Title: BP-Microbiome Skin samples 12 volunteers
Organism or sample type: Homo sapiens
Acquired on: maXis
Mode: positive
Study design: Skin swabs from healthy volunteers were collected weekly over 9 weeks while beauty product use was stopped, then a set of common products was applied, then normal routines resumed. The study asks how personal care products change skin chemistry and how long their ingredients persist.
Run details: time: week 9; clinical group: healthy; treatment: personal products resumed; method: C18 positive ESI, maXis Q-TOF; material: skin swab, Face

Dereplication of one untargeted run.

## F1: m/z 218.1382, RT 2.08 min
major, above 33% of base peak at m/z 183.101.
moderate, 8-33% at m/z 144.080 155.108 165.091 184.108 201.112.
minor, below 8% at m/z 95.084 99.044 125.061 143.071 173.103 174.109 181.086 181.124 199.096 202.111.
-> C10H20NO4+; most likely C10H16O4 as [M+NH4]+. No structure assigned.
Peak formulas, by exact mass: 99.044 C5H7O2+; 155.108 C9H15O2+; 165.091 C10H13O2+; 183.101 C10H15O3+; 201.112 C10H17O4+
Chance of each structure for C10H16O4 [M+NH4]+: 0.32 6,9-dioxo-decanoic acid, CC(=O)CCC(=O)CCCCC(=O)O; 0.05 2-[1-(carboxymethyl)cyclohexyl]acetic acid, O=C(O)CC1(CC(=O)O)CCCCC1; 0.63 none of these

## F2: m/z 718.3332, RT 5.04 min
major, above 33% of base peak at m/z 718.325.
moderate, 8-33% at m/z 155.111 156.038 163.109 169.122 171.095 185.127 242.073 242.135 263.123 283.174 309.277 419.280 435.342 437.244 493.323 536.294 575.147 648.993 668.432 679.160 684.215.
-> Formula only (level 4): C38H42F3N7O4, [M+H]+.
Peak formulas, by exact mass: 155.111 C4H13F2N4+; 169.122 C10H17O2+; 171.095 C5H13F2N2O2+; 718.325 precursor

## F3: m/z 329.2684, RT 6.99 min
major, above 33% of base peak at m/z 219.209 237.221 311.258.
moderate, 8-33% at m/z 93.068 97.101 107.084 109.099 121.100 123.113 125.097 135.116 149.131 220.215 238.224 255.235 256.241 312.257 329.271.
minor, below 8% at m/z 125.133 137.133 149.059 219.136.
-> C19H37O4+; most likely C19H36O4 as [M+H]+. No structure assigned.
Peak formulas, by exact mass: 97.101 C7H13+; 107.084 C8H11+; 121.100 C9H13+; 125.097 C8H13O+; 125.133 C9H17+; 135.116 C10H15+; 137.133 C10H17+; 149.131 C11H17+; 219.209 C16H27+; 237.221 C16H29O+; 311.258 C19H35O3+; 329.271 precursor

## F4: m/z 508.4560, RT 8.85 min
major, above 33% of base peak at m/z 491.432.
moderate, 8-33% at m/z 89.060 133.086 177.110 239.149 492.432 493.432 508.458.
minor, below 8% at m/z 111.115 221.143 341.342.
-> C28H62NO6+; most likely C28H58O6 as [M+NH4]+. No structure assigned.
Peak formulas, by exact mass: 239.149 C10H23O6+; 491.432 C28H59O6+; 508.458 precursor
Chance of each structure for C28H58O6 [M+NH4]+: 0.44 2-[2-[2-[2-(2-octadecoxyethoxy)ethoxy]ethoxy]ethoxy]ethanol, CCCCCCCCCCCCCCCCCCOCCOCCOCCOCCOCCO; 0.56 none of these

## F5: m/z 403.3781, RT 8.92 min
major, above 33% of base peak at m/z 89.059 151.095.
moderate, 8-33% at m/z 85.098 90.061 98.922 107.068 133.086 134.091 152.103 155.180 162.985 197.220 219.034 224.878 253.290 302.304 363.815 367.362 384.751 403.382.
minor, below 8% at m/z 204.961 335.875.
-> Ion formula C24H51O4+; adduct and structure open. This ion alone may not settle the call.
Peak formulas, by exact mass: 151.095 C6H15O4+; 155.180 C11H23+; 253.290 C18H37+; 403.382 precursor

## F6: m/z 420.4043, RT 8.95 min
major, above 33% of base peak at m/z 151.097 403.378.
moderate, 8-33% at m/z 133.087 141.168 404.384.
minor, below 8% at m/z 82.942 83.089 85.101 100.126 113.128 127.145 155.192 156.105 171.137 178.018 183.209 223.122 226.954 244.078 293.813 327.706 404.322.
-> C24H54NO4+; most likely C24H50O4 as [M+NH4]+. No structure assigned.
Peak formulas, by exact mass: 85.101 C6H13+; 151.097 C6H15O4+; 171.137 C10H19O2+; 183.209 C13H27+; 403.378 C24H51O4+
Chance of each structure for C24H50O4 [M+NH4]+: 0.50 2-[2-(2-octadecoxyethoxy)ethoxy]ethanol, CCCCCCCCCCCCCCCCCCOCCOCCOCCO; 0.03 CC(C)CCCCCCCCCCCCCCCOCCOCCOCCO (in silico); 0.47 none of these
